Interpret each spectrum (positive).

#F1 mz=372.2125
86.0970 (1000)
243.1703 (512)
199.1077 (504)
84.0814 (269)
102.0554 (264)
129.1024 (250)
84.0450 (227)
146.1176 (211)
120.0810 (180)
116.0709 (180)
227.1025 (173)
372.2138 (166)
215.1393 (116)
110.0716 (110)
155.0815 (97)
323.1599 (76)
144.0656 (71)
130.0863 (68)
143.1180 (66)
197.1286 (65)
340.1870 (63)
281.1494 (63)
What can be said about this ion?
C17H30N3O6+; most likely C17H29N3O6 as [M+H]+. No structure assigned. Eluted at 4.2 min.
Assigned peaks: m/z 84.0450 C4H6NO+; m/z 84.0814 C5H10N+; m/z 86.0970 C5H12N+; m/z 102.0554 C4H8NO2+; m/z 110.0716 C5H8N3+; m/z 116.0709 C5H10NO2+; m/z 130.0863 C6H12NO2+; m/z 143.1180 C7H15N2O+; m/z 144.0656 C6H10NO3+; m/z 146.1176 C7H16NO2+; m/z 155.0815 C7H11N2O2+; m/z 197.1286 C10H17N2O2+; m/z 199.1077 C9H15N2O3+; m/z 215.1393 C10H19N2O3+; m/z 227.1025 C10H15N2O4+; m/z 243.1703 C12H23N2O3+; m/z 281.1494 C14H21N2O4+ (loss of C3H9NO2); m/z 323.1599 C16H23N2O5+ (loss of CH7NO); m/z 340.1870 C16H26N3O5+ (loss of CH4O); m/z 372.2138 C17H30N3O6+ (precursor)

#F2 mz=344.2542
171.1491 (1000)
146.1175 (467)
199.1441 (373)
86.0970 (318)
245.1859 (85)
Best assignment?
C17H34N3O4+; most likely C17H33N3O4 as [M+H]+. No structure assigned. Likely class: Polypeptides. Eluted at 4.7 min.
Assigned peaks: m/z 86.0970 C5H12N+; m/z 146.1175 C7H16NO2+; m/z 171.1491 C9H19N2O+; m/z 199.1441 C10H19N2O2+; m/z 245.1859 C12H25N2O3+ (loss of C5H9NO)

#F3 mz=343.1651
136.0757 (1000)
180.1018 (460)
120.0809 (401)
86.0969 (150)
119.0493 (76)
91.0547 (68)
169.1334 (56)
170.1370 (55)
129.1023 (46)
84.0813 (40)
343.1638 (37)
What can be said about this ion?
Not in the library, but it fragments like Tyr-Phe (NC(Cc1ccc(O)cc1)C(=O)NC(Cc1ccccc1)C(=O)O) offset by +14.0157 = +CH2. So [M+H]+ of C19H22N2O4. The scaffold is a hypothesis. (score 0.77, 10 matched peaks). Eluted at 4.4 min.
Assigned peaks: m/z 86.0969 C5H12N+; m/z 91.0547 C7H7+; m/z 119.0493 C8H7O+; m/z 136.0757 C8H10NO+; m/z 180.1018 C10H14NO2+; m/z 343.1638 C19H23N2O4+ (precursor)

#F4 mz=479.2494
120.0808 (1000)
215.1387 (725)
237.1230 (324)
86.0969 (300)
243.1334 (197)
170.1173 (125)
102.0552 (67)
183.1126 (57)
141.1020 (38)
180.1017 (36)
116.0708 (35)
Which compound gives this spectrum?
Ion formula C23H35N4O7+; adduct and structure open. Eluted at 5.0 min.
Assigned peaks: m/z 86.0969 C5H12N+; m/z 102.0552 C4H8NO2+; m/z 170.1173 C9H16NO2+; m/z 183.1126 C9H15N2O2+; m/z 215.1387 C10H19N2O3+; m/z 237.1230 C12H17N2O3+; m/z 243.1334 C11H19N2O4+

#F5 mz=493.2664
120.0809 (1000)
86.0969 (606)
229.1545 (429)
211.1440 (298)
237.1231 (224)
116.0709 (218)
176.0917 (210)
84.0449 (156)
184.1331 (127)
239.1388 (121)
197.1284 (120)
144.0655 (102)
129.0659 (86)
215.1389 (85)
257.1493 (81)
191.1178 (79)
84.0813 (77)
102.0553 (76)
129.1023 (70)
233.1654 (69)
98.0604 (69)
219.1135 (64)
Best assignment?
C24H37N4O7+; most likely C24H36N4O7 as [M+H]+. No structure assigned. Eluted at 4.7 min.
Assigned peaks: m/z 84.0449 C4H6NO+; m/z 84.0813 C5H10N+; m/z 86.0969 C5H12N+; m/z 98.0604 C5H8NO+; m/z 102.0553 C4H8NO2+; m/z 116.0709 C5H10NO2+; m/z 129.0659 C5H9N2O2+; m/z 144.0655 C6H10NO3+; m/z 176.0917 C7H14NO4+; m/z 184.1331 C10H18NO2+; m/z 191.1178 C11H15N2O+; m/z 197.1284 C10H17N2O2+; m/z 211.1440 C11H19N2O2+; m/z 215.1389 C10H19N2O3+; m/z 219.1135 C12H15N2O2+; m/z 229.1545 C11H21N2O3+; m/z 233.1654 C14H21N2O+; m/z 237.1231 C12H17N2O3+; m/z 239.1388 C12H19N2O3+; m/z 257.1493 C12H21N2O4+

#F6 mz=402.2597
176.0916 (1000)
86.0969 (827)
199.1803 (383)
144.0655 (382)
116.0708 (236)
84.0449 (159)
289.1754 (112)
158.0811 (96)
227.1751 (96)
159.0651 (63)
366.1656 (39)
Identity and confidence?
C19H36N3O6+; most likely C19H35N3O6 as [M+H]+. No structure assigned. Likely class: Polypeptides. Eluted at 4.6 min.
Assigned peaks: m/z 84.0449 C4H6NO+; m/z 86.0969 C5H12N+; m/z 116.0708 C5H10NO2+; m/z 144.0655 C6H10NO3+; m/z 158.0811 C7H12NO3+; m/z 159.0651 C7H11O4+; m/z 176.0916 C7H14NO4+; m/z 199.1803 C11H23N2O+; m/z 227.1751 C12H23N2O2+; m/z 289.1754 C13H25N2O5+

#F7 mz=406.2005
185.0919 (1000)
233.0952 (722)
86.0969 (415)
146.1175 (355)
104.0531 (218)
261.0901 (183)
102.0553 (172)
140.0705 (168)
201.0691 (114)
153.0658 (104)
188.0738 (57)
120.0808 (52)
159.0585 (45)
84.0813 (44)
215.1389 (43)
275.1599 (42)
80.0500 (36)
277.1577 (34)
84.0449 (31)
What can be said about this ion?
C17H32N3O6S+; most likely C17H31N3O6S as [M+H]+. No structure assigned. Eluted at 4.9 min.
Assigned peaks: m/z 84.0813 C5H10N+; m/z 86.0969 C5H12N+; m/z 102.0553 C4H8NO2+; m/z 104.0531 C4H10NS+; m/z 140.0705 C7H10NO2+; m/z 146.1175 C7H16NO2+; m/z 153.0658 C7H9N2O2+; m/z 159.0585 C6H11N2OS+; m/z 185.0919 C8H13N2O3+; m/z 188.0738 C8H14NO2S+; m/z 215.1389 C10H19N2O3+; m/z 233.0952 C9H17N2O3S+; m/z 261.0901 C10H17N2O4S+; m/z 275.1599 C12H23N2O5+

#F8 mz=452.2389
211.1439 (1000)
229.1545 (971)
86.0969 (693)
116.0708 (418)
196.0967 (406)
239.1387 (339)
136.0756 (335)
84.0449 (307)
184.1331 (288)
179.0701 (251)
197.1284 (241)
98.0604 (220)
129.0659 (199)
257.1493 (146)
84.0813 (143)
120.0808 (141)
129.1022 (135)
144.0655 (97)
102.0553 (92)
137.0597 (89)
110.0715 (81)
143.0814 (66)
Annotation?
C22H34N3O7+; most likely C22H33N3O7 as [M+H]+. No structure assigned. Likely class: Polypeptides. Eluted at 4.5 min.
Assigned peaks: m/z 84.0449 C4H6NO+; m/z 84.0813 C5H10N+; m/z 86.0969 C5H12N+; m/z 98.0604 C5H8NO+; m/z 102.0553 C4H8NO2+; m/z 110.0715 C5H8N3+; m/z 116.0708 C5H10NO2+; m/z 129.0659 C5H9N2O2+; m/z 136.0756 C8H10NO+; m/z 137.0597 C8H9O2+; m/z 143.0814 C6H11N2O2+; m/z 144.0655 C6H10NO3+; m/z 179.0701 C10H11O3+; m/z 184.1331 C10H18NO2+; m/z 196.0967 C10H14NO3+; m/z 197.1284 C10H17N2O2+; m/z 211.1439 C11H19N2O2+; m/z 229.1545 C11H21N2O3+; m/z 239.1387 C12H19N2O3+; m/z 257.1493 C12H21N2O4+

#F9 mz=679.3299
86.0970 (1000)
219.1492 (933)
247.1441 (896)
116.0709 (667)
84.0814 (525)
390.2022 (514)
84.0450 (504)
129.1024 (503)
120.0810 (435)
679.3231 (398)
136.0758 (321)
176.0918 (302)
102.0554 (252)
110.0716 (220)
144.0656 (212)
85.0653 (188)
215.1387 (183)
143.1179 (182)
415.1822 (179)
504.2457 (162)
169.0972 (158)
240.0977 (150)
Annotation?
C31H47N6O11+; most likely C31H46N6O11 as [M+H]+. No structure assigned. Eluted at 4.4 min.
Assigned peaks: m/z 84.0450 C4H6NO+; m/z 84.0814 C5H10N+; m/z 85.0653 C5H9O+; m/z 86.0970 C5H12N+; m/z 102.0554 C4H8NO2+; m/z 110.0716 C5H8N3+; m/z 116.0709 C5H10NO2+; m/z 136.0758 C8H10NO+; m/z 143.1179 C7H15N2O+; m/z 144.0656 C6H10NO3+; m/z 169.0972 C8H13N2O2+; m/z 176.0918 C7H14NO4+; m/z 215.1387 C10H19N2O3+; m/z 219.1492 C13H19N2O+; m/z 240.0977 C10H14N3O4+; m/z 247.1441 C14H19N2O2+; m/z 390.2022 C20H28N3O5+; m/z 415.1822 C17H27N4O8+; m/z 679.3231 C31H47N6O11+ (precursor)

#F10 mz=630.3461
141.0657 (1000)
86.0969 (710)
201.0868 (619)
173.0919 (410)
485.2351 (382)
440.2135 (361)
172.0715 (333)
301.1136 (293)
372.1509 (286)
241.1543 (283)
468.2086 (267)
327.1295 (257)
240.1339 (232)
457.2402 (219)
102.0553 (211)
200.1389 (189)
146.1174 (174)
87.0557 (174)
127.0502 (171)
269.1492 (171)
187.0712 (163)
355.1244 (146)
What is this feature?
C27H48N7O10+; most likely C27H47N7O10 as [M+H]+. No structure assigned. Eluted at 4.9 min.
Assigned peaks: m/z 86.0969 C5H12N+; m/z 87.0557 C3H7N2O+; m/z 102.0553 C4H8NO2+; m/z 127.0502 C5H7N2O2+; m/z 141.0657 C6H9N2O2+; m/z 146.1174 C7H16NO2+; m/z 172.0715 C6H10N3O3+; m/z 173.0919 C7H13N2O3+; m/z 187.0712 C7H11N2O4+; m/z 200.1389 C9H18N3O2+; m/z 201.0868 C8H13N2O4+; m/z 240.1339 C11H18N3O3+; m/z 241.1543 C12H21N2O3+; m/z 269.1492 C13H21N2O4+; m/z 355.1244 C14H19N4O7+; m/z 372.1509 C14H22N5O7+; m/z 440.2135 C19H30N5O7+; m/z 457.2402 C19H33N6O7+; m/z 468.2086 C20H30N5O8+; m/z 485.2351 C20H33N6O8+

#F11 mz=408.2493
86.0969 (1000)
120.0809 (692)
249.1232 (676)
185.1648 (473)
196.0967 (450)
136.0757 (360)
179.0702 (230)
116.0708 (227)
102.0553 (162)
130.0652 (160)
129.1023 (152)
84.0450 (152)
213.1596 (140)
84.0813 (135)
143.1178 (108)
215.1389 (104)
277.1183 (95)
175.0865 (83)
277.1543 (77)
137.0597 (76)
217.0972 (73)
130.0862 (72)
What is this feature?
C21H34N3O5+; most likely C21H33N3O5 as [M+H]+. No structure assigned. Likely class: Polypeptides. Eluted at 4.5 min.
Assigned peaks: m/z 84.0450 C4H6NO+; m/z 84.0813 C5H10N+; m/z 86.0969 C5H12N+; m/z 102.0553 C4H8NO2+; m/z 116.0708 C5H10NO2+; m/z 130.0652 C9H8N+; m/z 130.0862 C6H12NO2+; m/z 136.0757 C8H10NO+; m/z 137.0597 C8H9O2+; m/z 143.1178 C7H15N2O+; m/z 175.0865 C10H11N2O+; m/z 179.0702 C10H11O3+; m/z 185.1648 C10H21N2O+; m/z 196.0967 C10H14NO3+; m/z 213.1596 C11H21N2O2+; m/z 215.1389 C10H19N2O3+; m/z 217.0972 C12H13N2O2+; m/z 249.1232 C13H17N2O3+; m/z 277.1183 C14H17N2O4+; m/z 277.1543 C15H21N2O3+

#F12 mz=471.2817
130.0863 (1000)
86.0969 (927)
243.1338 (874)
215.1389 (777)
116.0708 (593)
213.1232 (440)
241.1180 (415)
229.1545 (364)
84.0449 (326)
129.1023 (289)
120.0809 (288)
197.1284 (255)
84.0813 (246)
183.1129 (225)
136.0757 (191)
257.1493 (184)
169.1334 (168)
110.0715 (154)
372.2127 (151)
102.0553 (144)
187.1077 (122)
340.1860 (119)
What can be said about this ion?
C22H39N4O7+; most likely C22H38N4O7 as [M+H]+. No structure assigned. Eluted at 4.4 min.
Assigned peaks: m/z 84.0449 C4H6NO+; m/z 84.0813 C5H10N+; m/z 86.0969 C5H12N+; m/z 102.0553 C4H8NO2+; m/z 110.0715 C5H8N3+; m/z 116.0708 C5H10NO2+; m/z 130.0863 C6H12NO2+; m/z 136.0757 C8H10NO+; m/z 169.1334 C9H17N2O+; m/z 183.1129 C9H15N2O2+; m/z 187.1077 C8H15N2O3+; m/z 197.1284 C10H17N2O2+; m/z 213.1232 C10H17N2O3+; m/z 215.1389 C10H19N2O3+; m/z 229.1545 C11H21N2O3+; m/z 241.1180 C11H17N2O4+; m/z 243.1338 C11H19N2O4+; m/z 257.1493 C12H21N2O4+; m/z 340.1860 C16H26N3O5+; m/z 372.2127 C17H30N3O6+ (loss of C5H9NO)

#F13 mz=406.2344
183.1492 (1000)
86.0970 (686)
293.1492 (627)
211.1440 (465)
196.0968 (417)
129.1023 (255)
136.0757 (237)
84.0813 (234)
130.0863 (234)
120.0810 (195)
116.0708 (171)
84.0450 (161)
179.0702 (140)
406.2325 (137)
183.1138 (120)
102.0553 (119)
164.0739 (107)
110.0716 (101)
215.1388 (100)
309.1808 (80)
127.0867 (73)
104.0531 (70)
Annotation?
C21H32N3O5+; most likely C21H31N3O5 as [M+H]+. No structure assigned. Eluted at 4.2 min.
Assigned peaks: m/z 84.0450 C4H6NO+; m/z 84.0813 C5H10N+; m/z 86.0970 C5H12N+; m/z 102.0553 C4H8NO2+; m/z 110.0716 C5H8N3+; m/z 116.0708 C5H10NO2+; m/z 127.0867 C6H11N2O+; m/z 130.0863 C6H12NO2+; m/z 136.0757 C8H10NO+; m/z 179.0702 C10H11O3+; m/z 183.1138 C9H15N2O2+; m/z 183.1492 C10H19N2O+; m/z 196.0968 C10H14NO3+; m/z 211.1440 C11H19N2O2+; m/z 215.1388 C10H19N2O3+; m/z 293.1492 C15H21N2O4+; m/z 309.1808 C16H25N2O4+ (loss of C5H7NO); m/z 406.2325 C21H32N3O5+ (precursor)

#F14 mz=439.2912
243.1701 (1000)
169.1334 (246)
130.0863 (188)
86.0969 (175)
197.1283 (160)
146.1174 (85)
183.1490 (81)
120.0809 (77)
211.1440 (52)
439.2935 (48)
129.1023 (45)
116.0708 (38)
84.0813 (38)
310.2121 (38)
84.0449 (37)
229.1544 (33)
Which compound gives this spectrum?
C22H39N4O5+; most likely C22H38N4O5 as [M+H]+. No structure assigned. Eluted at 4.6 min.
Assigned peaks: m/z 86.0969 C5H12N+; m/z 130.0863 C6H12NO2+; m/z 146.1174 C7H16NO2+; m/z 169.1334 C9H17N2O+; m/z 183.1490 C10H19N2O+; m/z 197.1283 C10H17N2O2+; m/z 211.1440 C11H19N2O2+; m/z 243.1701 C12H23N2O3+; m/z 439.2935 C22H39N4O5+ (precursor)

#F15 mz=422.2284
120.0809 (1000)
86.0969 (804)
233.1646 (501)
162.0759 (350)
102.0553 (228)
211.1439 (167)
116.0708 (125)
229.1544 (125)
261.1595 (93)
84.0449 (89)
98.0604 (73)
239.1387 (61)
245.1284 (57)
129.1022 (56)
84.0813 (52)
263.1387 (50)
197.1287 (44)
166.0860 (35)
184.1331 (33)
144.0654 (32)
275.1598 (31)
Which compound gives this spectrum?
C21H32N3O6+; most likely C21H31N3O6 as [M+H]+. No structure assigned. Eluted at 4.7 min.
Assigned peaks: m/z 84.0449 C4H6NO+; m/z 84.0813 C5H10N+; m/z 86.0969 C5H12N+; m/z 98.0604 C5H8NO+; m/z 102.0553 C4H8NO2+; m/z 116.0708 C5H10NO2+; m/z 162.0759 C6H12NO4+; m/z 197.1287 C10H17N2O2+; m/z 211.1439 C11H19N2O2+; m/z 229.1544 C11H21N2O3+; m/z 233.1646 C14H21N2O+; m/z 239.1387 C12H19N2O3+; m/z 245.1284 C14H17N2O2+; m/z 261.1595 C15H21N2O2+; m/z 263.1387 C14H19N2O3+

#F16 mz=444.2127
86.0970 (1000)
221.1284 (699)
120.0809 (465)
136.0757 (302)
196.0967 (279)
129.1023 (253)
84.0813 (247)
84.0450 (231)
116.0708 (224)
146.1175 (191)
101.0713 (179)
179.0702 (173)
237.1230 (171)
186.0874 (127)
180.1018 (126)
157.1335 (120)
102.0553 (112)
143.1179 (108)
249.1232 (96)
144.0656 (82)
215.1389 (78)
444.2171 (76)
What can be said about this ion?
C23H30N3O6+; most likely C23H29N3O6 as [M+H]+. No structure assigned. Eluted at 4.6 min.
Assigned peaks: m/z 84.0450 C4H6NO+; m/z 84.0813 C5H10N+; m/z 86.0970 C5H12N+; m/z 101.0713 C4H9N2O+; m/z 102.0553 C4H8NO2+; m/z 116.0708 C5H10NO2+; m/z 136.0757 C8H10NO+; m/z 143.1179 C7H15N2O+; m/z 144.0656 C6H10NO3+; m/z 146.1175 C7H16NO2+; m/z 157.1335 C8H17N2O+; m/z 179.0702 C10H11O3+; m/z 180.1018 C10H14NO2+; m/z 186.0874 C7H12N3O3+; m/z 196.0967 C10H14NO3+; m/z 215.1389 C10H19N2O3+; m/z 221.1284 C12H17N2O2+; m/z 237.1230 C12H17N2O3+; m/z 249.1232 C13H17N2O3+; m/z 444.2171 C23H30N3O6+ (precursor)

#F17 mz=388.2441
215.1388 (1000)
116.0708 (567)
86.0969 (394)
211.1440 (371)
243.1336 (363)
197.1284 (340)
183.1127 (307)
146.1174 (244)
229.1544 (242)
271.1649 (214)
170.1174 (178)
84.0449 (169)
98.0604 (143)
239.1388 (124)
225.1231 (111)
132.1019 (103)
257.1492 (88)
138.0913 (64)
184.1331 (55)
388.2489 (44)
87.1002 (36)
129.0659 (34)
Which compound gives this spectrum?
C18H34N3O6+; most likely C18H33N3O6 as [M+H]+. No structure assigned. Likely class: Polypeptides. Eluted at 4.7 min.
Assigned peaks: m/z 84.0449 C4H6NO+; m/z 86.0969 C5H12N+; m/z 98.0604 C5H8NO+; m/z 116.0708 C5H10NO2+; m/z 132.1019 C6H14NO2+; m/z 138.0913 C8H12NO+; m/z 146.1174 C7H16NO2+; m/z 170.1174 C9H16NO2+; m/z 183.1127 C9H15N2O2+; m/z 184.1331 C10H18NO2+; m/z 197.1284 C10H17N2O2+; m/z 211.1440 C11H19N2O2+; m/z 215.1388 C10H19N2O3+; m/z 225.1231 C11H17N2O3+; m/z 229.1544 C11H21N2O3+; m/z 239.1388 C12H19N2O3+; m/z 243.1336 C11H19N2O4+; m/z 257.1492 C12H21N2O4+; m/z 271.1649 C13H23N2O4+; m/z 388.2489 C18H34N3O6+ (precursor)

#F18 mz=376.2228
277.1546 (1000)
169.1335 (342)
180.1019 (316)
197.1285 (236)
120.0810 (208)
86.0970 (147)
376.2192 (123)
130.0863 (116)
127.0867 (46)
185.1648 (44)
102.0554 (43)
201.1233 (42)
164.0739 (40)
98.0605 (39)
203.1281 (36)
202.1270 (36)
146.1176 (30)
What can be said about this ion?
C20H30N3O4+; most likely C20H29N3O4 as [M+H]+. No structure assigned. Eluted at 4.6 min.
Possible structures for C20H29N3O4 [M+H]+ (probability): 0.08 COC(=O)C(Cc1ccccc1)NC(=O)C(NC(=O)C1CCCN1)C(C)C (in silico); 0.04 COC(=O)C(Cc1ccccc1)NC(=O)C1CCCN1C(=O)C(N)C(C)C (in silico); 0.88 other
Assigned peaks: m/z 86.0970 C5H12N+; m/z 102.0554 C4H8NO2+; m/z 127.0867 C6H11N2O+; m/z 130.0863 C6H12NO2+; m/z 169.1335 C9H17N2O+; m/z 180.1019 C10H14NO2+; m/z 185.1648 C10H21N2O+; m/z 197.1285 C10H17N2O2+; m/z 201.1233 C9H17N2O3+; m/z 277.1546 C15H21N2O3+ (loss of C5H9NO); m/z 376.2192 C20H30N3O4+ (precursor)

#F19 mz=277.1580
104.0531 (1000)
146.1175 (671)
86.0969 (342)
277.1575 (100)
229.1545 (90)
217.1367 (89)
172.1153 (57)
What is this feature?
C12H25N2O3S+; most likely C12H24N2O3S as [M+H]+. No structure assigned. Likely class: Carboxylic acids and derivatives. Eluted at 4.2 min.
Assigned peaks: m/z 86.0969 C5H12N+; m/z 104.0531 C4H10NS+; m/z 146.1175 C7H16NO2+; m/z 172.1153 C9H18NS+; m/z 217.1367 C10H21N2OS+ (loss of C2H4O2); m/z 229.1545 C11H21N2O3+ (loss of CH4S); m/z 277.1575 C12H25N2O3S+ (precursor)

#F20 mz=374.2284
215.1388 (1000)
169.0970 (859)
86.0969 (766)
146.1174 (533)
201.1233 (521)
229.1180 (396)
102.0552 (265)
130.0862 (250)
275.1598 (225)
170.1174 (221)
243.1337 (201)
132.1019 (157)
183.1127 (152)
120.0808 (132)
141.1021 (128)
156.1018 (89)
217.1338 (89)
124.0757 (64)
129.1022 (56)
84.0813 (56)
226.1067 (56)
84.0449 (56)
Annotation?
C17H32N3O6+; most likely C17H31N3O6 as [M+H]+. No structure assigned. Eluted at 4.4 min.
Assigned peaks: m/z 84.0449 C4H6NO+; m/z 84.0813 C5H10N+; m/z 86.0969 C5H12N+; m/z 102.0552 C4H8NO2+; m/z 124.0757 C7H10NO+; m/z 130.0862 C6H12NO2+; m/z 132.1019 C6H14NO2+; m/z 141.1021 C7H13N2O+; m/z 146.1174 C7H16NO2+; m/z 156.1018 C8H14NO2+; m/z 169.0970 C8H13N2O2+; m/z 170.1174 C9H16NO2+; m/z 183.1127 C9H15N2O2+; m/z 201.1233 C9H17N2O3+; m/z 215.1388 C10H19N2O3+; m/z 226.1067 C11H16NO4+; m/z 229.1180 C10H17N2O4+; m/z 243.1337 C11H19N2O4+; m/z 275.1598 C12H23N2O5+ (loss of C5H9NO)

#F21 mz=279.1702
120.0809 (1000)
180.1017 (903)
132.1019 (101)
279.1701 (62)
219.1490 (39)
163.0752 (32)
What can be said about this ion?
C15H23N2O3+; most likely C15H22N2O3 as [M+H]+. No structure assigned. Likely class: Carboxylic acids and derivatives. Eluted at 4.2 min.
Possible structures for C15H22N2O3 [M+H]+ (probability): 0.19 COC(=O)C(Cc1ccccc1)NC(=O)C(N)C(C)C; 0.81 other
Assigned peaks: m/z 132.1019 C6H14NO2+; m/z 180.1017 C10H14NO2+ (loss of C5H9NO); m/z 279.1701 C15H23N2O3+ (precursor)

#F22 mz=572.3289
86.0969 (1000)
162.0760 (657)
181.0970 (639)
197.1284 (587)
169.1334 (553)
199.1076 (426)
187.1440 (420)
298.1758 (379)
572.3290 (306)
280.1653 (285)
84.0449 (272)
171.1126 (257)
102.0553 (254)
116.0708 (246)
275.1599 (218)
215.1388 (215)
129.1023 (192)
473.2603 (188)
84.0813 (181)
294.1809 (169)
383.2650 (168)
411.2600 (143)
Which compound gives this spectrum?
C26H46N5O9+; most likely C26H45N5O9 as [M+H]+. No structure assigned. Eluted at 4.3 min.
Assigned peaks: m/z 84.0449 C4H6NO+; m/z 84.0813 C5H10N+; m/z 86.0969 C5H12N+; m/z 102.0553 C4H8NO2+; m/z 116.0708 C5H10NO2+; m/z 162.0760 C6H12NO4+; m/z 169.1334 C9H17N2O+; m/z 171.1126 C8H15N2O2+; m/z 181.0970 C9H13N2O2+; m/z 187.1440 C9H19N2O2+; m/z 197.1284 C10H17N2O2+; m/z 199.1076 C9H15N2O3+; m/z 215.1388 C10H19N2O3+; m/z 275.1599 C12H23N2O5+; m/z 280.1653 C14H22N3O3+; m/z 294.1809 C15H24N3O3+; m/z 298.1758 C14H24N3O4+; m/z 473.2603 C21H37N4O8+ (loss of C5H9NO); m/z 572.3290 C26H46N5O9+ (precursor)

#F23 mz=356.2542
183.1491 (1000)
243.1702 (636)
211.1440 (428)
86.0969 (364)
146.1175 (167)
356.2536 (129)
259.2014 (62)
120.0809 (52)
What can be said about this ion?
C18H34N3O4+; most likely C18H33N3O4 as [M+H]+. No structure assigned. Eluted at 4.9 min.
Assigned peaks: m/z 86.0969 C5H12N+; m/z 146.1175 C7H16NO2+; m/z 183.1491 C10H19N2O+; m/z 211.1440 C11H19N2O2+; m/z 243.1702 C12H23N2O3+; m/z 259.2014 C13H27N2O3+ (loss of C5H7NO); m/z 356.2536 C18H34N3O4+ (precursor)

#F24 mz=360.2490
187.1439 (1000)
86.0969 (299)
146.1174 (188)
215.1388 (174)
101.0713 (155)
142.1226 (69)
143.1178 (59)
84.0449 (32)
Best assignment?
C17H34N3O5+; most likely C17H33N3O5 as [M+H]+. No structure assigned. Likely class: Polypeptides. Eluted at 4.6 min.
Assigned peaks: m/z 86.0969 C5H12N+; m/z 101.0713 C4H9N2O+; m/z 142.1226 C8H16NO+; m/z 143.1178 C7H15N2O+; m/z 146.1174 C7H16NO2+; m/z 187.1439 C9H19N2O2+; m/z 215.1388 C10H19N2O3+

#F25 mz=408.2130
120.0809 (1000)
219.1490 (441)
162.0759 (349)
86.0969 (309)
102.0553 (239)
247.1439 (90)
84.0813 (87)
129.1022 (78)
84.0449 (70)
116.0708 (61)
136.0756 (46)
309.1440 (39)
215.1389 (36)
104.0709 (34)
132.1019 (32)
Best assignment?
C20H30N3O6+; most likely C20H29N3O6 as [M+H]+. No structure assigned. Eluted at 4.2 min.
Assigned peaks: m/z 84.0449 C4H6NO+; m/z 84.0813 C5H10N+; m/z 86.0969 C5H12N+; m/z 102.0553 C4H8NO2+; m/z 116.0708 C5H10NO2+; m/z 136.0756 C8H10NO+; m/z 162.0759 C6H12NO4+; m/z 219.1490 C13H19N2O+; m/z 247.1439 C14H19N2O2+

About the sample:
Organism listed for the study: Lingulodinium
Mass spectrometer: Q Exactive
Method: positive mode
Setting: coastal pier, red tide bloom
Material: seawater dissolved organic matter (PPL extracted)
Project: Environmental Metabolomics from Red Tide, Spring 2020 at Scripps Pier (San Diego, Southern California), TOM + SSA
